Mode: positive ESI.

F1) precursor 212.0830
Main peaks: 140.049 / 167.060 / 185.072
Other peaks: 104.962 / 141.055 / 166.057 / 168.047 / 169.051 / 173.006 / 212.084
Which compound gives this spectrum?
Likely formula C12H9N3O ([M+H]+, ion C12H10N3O+). Confidence 0.98. It comes off at 174 s.
Structure candidates for C12H9N3O [M+H]+, most likely first: 9H-Pyrido[3,4-b]indole-1-carboxamide, NC(=O)c1nccc2c1[nH]c1ccccc12 0.32; 9H-pyrido[3,4-b]indole-3-carboxamide, NC(=O)c1cc2c(cn1)[nH]c1ccccc12 0.11; 1H-indeno[1,2-b]pyrazine-2-carboxamide, NC(=O)c1cnc2c3ccccc3cc-2[nH]1 0.05; none of these 0.52

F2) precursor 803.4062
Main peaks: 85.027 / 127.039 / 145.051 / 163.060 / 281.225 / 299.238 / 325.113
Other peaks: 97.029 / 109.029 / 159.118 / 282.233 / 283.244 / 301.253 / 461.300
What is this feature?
Likely formula C39H62O17 ([M+H]+, ion C39H63O17+). Class: Steroids and steroid derivatives. Confidence 0.94. It comes off at 198 s.

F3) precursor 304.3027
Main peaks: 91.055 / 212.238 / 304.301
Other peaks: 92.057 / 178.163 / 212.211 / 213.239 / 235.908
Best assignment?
[M]+ of C21H38N: Benzododecinium, CCCCCCCCCCCC[N+](C)(C)Cc1ccccc1, or an isomer much like it. Class: Benzene and substituted derivatives. Confidence 0.95. It comes off at 463 s.
Structure candidates for C21H38N [M]+, most likely first: Benzododecinium, CCCCCCCCCCCC[N+](C)(C)Cc1ccccc1 0.48; none of these 0.52

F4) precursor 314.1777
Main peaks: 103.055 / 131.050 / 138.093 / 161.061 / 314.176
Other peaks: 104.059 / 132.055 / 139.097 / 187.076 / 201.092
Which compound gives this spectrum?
Ion formula C19H24NO3+; adduct and structure open. Class: Benzodioxoles. Confidence 1.00. It comes off at 186 s.

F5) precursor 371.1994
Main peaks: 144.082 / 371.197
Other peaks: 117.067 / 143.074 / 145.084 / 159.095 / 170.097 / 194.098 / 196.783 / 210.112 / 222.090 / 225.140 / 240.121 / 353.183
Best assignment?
Likely formula C21H26N2O4 ([M+H]+, ion C21H27N2O4+). Confidence 0.93. It comes off at 139 s.
Structure candidates for C21H26N2O4 [M+H]+, most likely first: COC(=O)C1C(O)OC(C)C2CN3CCc4c([nH]c5ccccc45)C3CC21 0.40; none of these 0.60

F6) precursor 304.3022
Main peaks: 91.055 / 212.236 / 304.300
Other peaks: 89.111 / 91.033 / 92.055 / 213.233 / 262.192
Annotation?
[M]+ of C21H38N: Benzododecinium, CCCCCCCCCCCC[N+](C)(C)Cc1ccccc1, or an isomer much like it. Class: Benzene and substituted derivatives. Confidence 0.95. It comes off at 465 s.
Structure candidates for C21H38N [M]+, most likely first: Benzododecinium, CCCCCCCCCCCC[N+](C)(C)Cc1ccccc1 0.48; none of these 0.52

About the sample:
MS platform: Maxis II HD Bruker q-TOF
Preparation in this study: Pooled natural product standards from 96-well plates; single LC method for both polarities; Maxis II HD Bruker q-TOF, positive ESI, data-dependent MS/MS.
Study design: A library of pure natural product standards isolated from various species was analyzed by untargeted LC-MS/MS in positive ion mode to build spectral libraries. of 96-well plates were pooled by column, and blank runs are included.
Run details: run type: standard
Study: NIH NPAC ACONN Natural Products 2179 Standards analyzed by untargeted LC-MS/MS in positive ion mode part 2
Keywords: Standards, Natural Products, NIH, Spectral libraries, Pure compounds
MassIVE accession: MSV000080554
